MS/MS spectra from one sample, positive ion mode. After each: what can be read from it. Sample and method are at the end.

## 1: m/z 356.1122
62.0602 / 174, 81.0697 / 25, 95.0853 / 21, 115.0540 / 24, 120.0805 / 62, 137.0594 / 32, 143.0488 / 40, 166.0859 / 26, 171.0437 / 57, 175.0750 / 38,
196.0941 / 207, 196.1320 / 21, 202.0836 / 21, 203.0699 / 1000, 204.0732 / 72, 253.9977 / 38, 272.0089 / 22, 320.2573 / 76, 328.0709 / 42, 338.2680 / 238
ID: Likely formula C19H17NO6 ([M+H]+, ion C19H18NO6+). Likely class: Benzene and substituted derivatives. (p = 0.93). tR 4.4 min.
Peak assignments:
62.0602 C2H8NO+
120.0805 C8H10N+
171.0437 C11H7O2+
203.0699 C12H11O3+
Possible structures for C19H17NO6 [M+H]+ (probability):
COc1cc(C=CC=CC(=O)Nc2ccc(O)cc2C(=O)O)ccc1O: 0.27
none of these: 0.73

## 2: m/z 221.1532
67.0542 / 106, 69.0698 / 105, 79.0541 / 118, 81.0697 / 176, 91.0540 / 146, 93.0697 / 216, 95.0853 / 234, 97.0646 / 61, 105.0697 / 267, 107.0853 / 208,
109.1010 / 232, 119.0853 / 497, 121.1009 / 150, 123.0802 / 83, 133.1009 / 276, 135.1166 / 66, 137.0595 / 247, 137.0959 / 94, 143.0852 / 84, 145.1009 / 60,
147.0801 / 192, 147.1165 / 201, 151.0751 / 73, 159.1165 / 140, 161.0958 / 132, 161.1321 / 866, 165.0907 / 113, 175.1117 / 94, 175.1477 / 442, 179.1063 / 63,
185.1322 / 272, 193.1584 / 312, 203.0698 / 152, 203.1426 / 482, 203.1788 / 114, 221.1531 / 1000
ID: The ion is C14H21O2+. (p = 1.00). tR 4.4 min.
Peak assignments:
67.0542 C5H7+
69.0698 C5H9+
79.0541 C6H7+
81.0697 C6H9+
91.0540 C7H7+
93.0697 C7H9+
95.0853 C7H11+
97.0646 C6H9O+
105.0697 C8H9+
107.0853 C8H11+
109.1010 C8H13+
119.0853 C9H11+
123.0802 C8H11O+ (loss of C6H10O)
133.1009 C10H13+ (loss of C4H8O2)
135.1166 C10H15+ (loss of C4H6O2)
137.0595 C8H9O2+ (loss of C6H12)
137.0959 C9H13O+ (loss of C5H8O)
143.0852 C11H11+ (loss of C3H10O2)
145.1009 C11H13+ (loss of C3H8O2)
147.0801 C10H11O+ (loss of C4H10O)
147.1165 C11H15+ (loss of C3H6O2)
151.0751 C9H11O2+ (loss of C5H10)
159.1165 C12H15+ (loss of C2H6O2)
161.0958 C11H13O+ (loss of C3H8O)
161.1321 C12H17+ (loss of C2H4O2)
165.0907 C10H13O2+ (loss of C4H8)
175.1117 C12H15O+ (loss of C2H6O)
175.1477 C13H19+ (loss of CH2O2)
179.1063 C11H15O2+ (loss of C3H6)
185.1322 C14H17+ (loss of 2 H2O)
193.1584 C13H21O+ (loss of CO)
203.1426 C14H19O+ (loss of H2O)
221.1531 precursor

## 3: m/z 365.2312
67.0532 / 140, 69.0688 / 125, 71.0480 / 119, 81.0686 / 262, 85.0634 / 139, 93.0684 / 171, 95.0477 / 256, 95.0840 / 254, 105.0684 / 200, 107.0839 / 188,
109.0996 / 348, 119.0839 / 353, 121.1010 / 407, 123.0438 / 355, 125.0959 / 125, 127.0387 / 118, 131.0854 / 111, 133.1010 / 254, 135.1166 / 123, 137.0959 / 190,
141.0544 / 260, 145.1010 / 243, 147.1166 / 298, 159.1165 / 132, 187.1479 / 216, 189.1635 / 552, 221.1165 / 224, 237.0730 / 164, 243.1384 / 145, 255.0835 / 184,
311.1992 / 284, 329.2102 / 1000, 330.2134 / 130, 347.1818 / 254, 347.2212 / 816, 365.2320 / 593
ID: The ion is C21H33O5+. (p = 1.00). tR 4.5 min.
Peak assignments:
67.0532 C5H7+
69.0688 C5H9+
123.0438 C7H7O2+
125.0959 C8H13O+
127.0387 C6H7O3+
131.0854 C10H11+
133.1010 C10H13+
135.1166 C10H15+
137.0959 C9H13O+
141.0544 C7H9O3+
145.1010 C11H13+
147.1166 C11H15+
159.1165 C12H15+
187.1479 C14H19+
189.1635 C14H21+
221.1165 C13H17O3+
311.1992 C21H27O2+ (loss of 3 H2O)
329.2102 C21H29O3+ (loss of 2 H2O)
347.2212 C21H31O4+ (loss of H2O)
365.2320 precursor

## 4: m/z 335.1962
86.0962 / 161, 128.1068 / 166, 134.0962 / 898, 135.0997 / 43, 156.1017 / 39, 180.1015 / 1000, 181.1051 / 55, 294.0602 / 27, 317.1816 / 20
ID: Likely formula C18H26N2O4 ([M+H]+, ion C18H27N2O4+). (p = 1.00). tR 4.4 min.
Peak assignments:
86.0962 C5H12N+
128.1068 C7H14NO+
134.0962 C9H12N+
180.1015 C10H14NO2+
Possible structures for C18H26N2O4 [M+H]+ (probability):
Simplicilliumtide H, CCC(C)C(NC(C)=O)C(=O)N(C)C(Cc1ccccc1)C(=O)O: 0.24
CC(=O)NC(CC(C)C)C(=O)N(C)C(Cc1ccccc1)C(=O)O (in silico): 0.06
none of these: 0.70

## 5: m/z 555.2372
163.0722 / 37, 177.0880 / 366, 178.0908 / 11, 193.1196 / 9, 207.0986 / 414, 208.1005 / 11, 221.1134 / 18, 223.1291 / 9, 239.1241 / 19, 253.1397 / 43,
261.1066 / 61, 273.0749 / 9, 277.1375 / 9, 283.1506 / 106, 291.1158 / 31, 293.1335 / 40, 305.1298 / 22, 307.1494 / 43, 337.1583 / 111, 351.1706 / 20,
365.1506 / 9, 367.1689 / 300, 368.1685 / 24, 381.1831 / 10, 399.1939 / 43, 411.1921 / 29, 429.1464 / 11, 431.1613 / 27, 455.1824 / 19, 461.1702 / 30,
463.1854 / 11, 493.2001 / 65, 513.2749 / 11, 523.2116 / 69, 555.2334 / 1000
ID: Unassigned. tR 4.3 min.

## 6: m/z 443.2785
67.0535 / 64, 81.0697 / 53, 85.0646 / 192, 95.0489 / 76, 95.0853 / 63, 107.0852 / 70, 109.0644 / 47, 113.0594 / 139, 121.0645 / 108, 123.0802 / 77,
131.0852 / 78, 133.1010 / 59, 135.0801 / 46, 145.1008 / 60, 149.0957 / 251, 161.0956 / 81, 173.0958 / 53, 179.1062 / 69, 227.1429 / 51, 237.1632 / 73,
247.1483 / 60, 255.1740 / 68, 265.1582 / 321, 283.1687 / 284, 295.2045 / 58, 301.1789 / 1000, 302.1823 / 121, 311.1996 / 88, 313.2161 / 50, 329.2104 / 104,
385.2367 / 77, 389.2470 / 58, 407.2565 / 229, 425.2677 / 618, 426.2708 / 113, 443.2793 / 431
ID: The ion is C27H39O5+. (p = 1.00). tR 4.3 min.
Peak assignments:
67.0535 C5H7+
81.0697 C6H9+
85.0646 C5H9O+
95.0489 C6H7O+
95.0853 C7H11+
107.0852 C8H11+
109.0644 C7H9O+
113.0594 C6H9O2+
121.0645 C8H9O+
123.0802 C8H11O+
131.0852 C10H11+
133.1010 C10H13+
135.0801 C9H11O+
145.1008 C11H13+
149.0957 C10H13O+
161.0956 C11H13O+
173.0958 C12H13O+
179.1062 C11H15O2+
227.1429 C16H19O+
237.1632 C18H21+
255.1740 C18H23O+
265.1582 C19H21O+
283.1687 C19H23O2+
295.2045 C21H27O+
301.1789 C19H25O3+
311.1996 C21H27O2+
313.2161 C21H29O2+
329.2104 C21H29O3+
385.2367 C24H33O4+ (loss of C3H6O)
389.2470 C27H33O2+ (loss of 3 H2O)
407.2565 C27H35O3+ (loss of 2 H2O)
425.2677 C27H37O4+ (loss of H2O)
443.2793 precursor

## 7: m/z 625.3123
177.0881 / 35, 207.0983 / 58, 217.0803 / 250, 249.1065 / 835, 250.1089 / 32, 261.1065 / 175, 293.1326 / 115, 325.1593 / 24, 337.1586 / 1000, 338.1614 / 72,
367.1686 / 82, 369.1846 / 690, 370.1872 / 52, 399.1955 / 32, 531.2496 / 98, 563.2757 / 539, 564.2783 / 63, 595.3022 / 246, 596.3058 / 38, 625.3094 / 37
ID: Not annotated. tR 4.4 min.

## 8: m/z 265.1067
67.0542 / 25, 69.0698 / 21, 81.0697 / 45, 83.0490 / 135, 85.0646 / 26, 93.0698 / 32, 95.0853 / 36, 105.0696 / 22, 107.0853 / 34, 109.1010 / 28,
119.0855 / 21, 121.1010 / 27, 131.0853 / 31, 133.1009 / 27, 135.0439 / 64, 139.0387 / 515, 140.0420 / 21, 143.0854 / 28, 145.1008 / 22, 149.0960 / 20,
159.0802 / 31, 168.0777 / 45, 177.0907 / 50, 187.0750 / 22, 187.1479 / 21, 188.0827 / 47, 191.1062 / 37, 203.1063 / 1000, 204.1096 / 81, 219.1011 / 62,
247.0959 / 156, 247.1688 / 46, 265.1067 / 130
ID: The ion is C14H17O5+. (p = 1.00). tR 4.3 min.
Peak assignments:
81.0697 C6H9+
83.0490 C5H7O+
135.0439 C8H7O2+
139.0387 C7H7O3+
177.0907 C11H13O2+ (loss of C3H4O3)
203.1063 C13H15O2+ (loss of CH2O3)
219.1011 C13H15O3+ (loss of CH2O2)
247.0959 C14H15O4+ (loss of H2O)
265.1067 precursor

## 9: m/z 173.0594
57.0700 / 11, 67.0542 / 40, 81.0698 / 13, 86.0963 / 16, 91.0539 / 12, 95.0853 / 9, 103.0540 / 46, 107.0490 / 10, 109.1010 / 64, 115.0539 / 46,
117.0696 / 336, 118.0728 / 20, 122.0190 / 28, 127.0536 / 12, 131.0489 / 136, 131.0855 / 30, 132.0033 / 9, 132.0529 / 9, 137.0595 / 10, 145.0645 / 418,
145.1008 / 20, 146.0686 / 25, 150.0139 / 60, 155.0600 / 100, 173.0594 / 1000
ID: The ion is C11H9O2+. (p = 1.00). tR 4.3 min.
Peak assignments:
103.0540 C8H7+ (loss of C3H2O2)
115.0539 C9H7+ (loss of C2H2O2)
117.0696 C9H9+ (loss of C2O2)
131.0489 C9H7O+ (loss of C2H2O)
145.0645 C10H9O+ (loss of CO)
173.0594 precursor
Possible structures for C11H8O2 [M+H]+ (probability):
Menadione, CC1=CC(=O)c2ccccc2C1=O: 0.26
8-methylnaphthalene-1,2-dione, Cc1cccc2c1C(=O)C(=O)C=C2: 0.05
6-methylnaphthalene-1,2-dione, Cc1ccc2c(c1)C=CC(=O)C2=O: 0.03
none of these: 0.66

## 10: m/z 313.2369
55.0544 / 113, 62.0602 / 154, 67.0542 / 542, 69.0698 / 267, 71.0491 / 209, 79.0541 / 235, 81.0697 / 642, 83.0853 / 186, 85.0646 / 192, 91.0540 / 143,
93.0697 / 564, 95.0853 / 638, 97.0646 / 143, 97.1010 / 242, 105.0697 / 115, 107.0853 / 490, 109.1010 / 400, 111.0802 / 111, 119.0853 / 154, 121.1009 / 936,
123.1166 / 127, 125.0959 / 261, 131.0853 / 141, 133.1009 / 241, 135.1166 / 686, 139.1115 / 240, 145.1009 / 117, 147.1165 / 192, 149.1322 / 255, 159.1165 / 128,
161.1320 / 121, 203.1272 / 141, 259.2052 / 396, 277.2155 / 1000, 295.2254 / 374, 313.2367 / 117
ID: The ion is C18H33O4+. (p = 1.00). tR 4.4 min.
Peak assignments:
55.0544 C4H7+
67.0542 C5H7+
69.0698 C5H9+
71.0491 C4H7O+
79.0541 C6H7+
81.0697 C6H9+
83.0853 C6H11+
85.0646 C5H9O+
91.0540 C7H7+
93.0697 C7H9+
95.0853 C7H11+
97.0646 C6H9O+
97.1010 C7H13+
105.0697 C8H9+
107.0853 C8H11+
109.1010 C8H13+
111.0802 C7H11O+
119.0853 C9H11+
123.1166 C9H15+
125.0959 C8H13O+
131.0853 C10H11+
133.1009 C10H13+
135.1166 C10H15+
139.1115 C9H15O+
145.1009 C11H13+
147.1165 C11H15+
149.1322 C11H17+
159.1165 C12H15+
161.1320 C12H17+
203.1272 C10H19O4+
259.2052 C18H27O+ (loss of 3 H2O)
277.2155 C18H29O2+ (loss of 2 H2O)
295.2254 C18H31O3+ (loss of H2O)
313.2367 precursor

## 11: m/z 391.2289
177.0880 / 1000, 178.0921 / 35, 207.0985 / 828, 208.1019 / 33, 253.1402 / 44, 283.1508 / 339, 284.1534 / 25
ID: Neutral formula C15H30N6O6 ([M+H]+); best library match Hexa(methoxymethyl)melamine, SMILES COCN(COC)c1nc(N(COC)COC)nc(N(COC)COC)n1. tR 4.4 min.
Peak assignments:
177.0880 C7H9N6+
207.0985 C8H11N6O+

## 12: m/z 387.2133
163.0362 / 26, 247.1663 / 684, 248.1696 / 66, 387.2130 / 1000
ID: Likely formula C21H32O5 ([M+Na]+, ion C21H32NaO5+). (p = 0.98). tR 4.5 min.
Peak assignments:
247.1663 C14H24NaO2+
387.2130 precursor
Possible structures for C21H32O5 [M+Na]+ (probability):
Talarolutin B, CC1CC(=O)C2=C(O1)OC1(C)CCC3C(C)(C)C(O)CC(O)C3(C)C1C2: 0.22
Tricycloalternarene 6a, CC(CCC(O)C(C)(C)O)C1=CCC2(C)OC3=C(CC12)C(=O)CCC3O: 0.11
Tricycloalternarene E, CC(CO)CCCC(C)C1=CCC2(C)OC3=C(CC12O)C(=O)C(O)CC3: 0.11
Tricycloalternarene 6b, CC(CCC(O)C(C)(C)O)C1=CCC2(C)OC3=C(CC12)C(=O)C(O)CC3: 0.08
none of these: 0.48

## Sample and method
Organism: Alternaria
Mass spectrometer: Q Exactive
Time: 3 weeks
Method: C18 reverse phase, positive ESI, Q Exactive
Extract: ethyl acetate
Material: fungal culture extract
Data set: Chemical and Genetic Fungal Diversity
Tags: LCMS, ALTERNARIA
Accession: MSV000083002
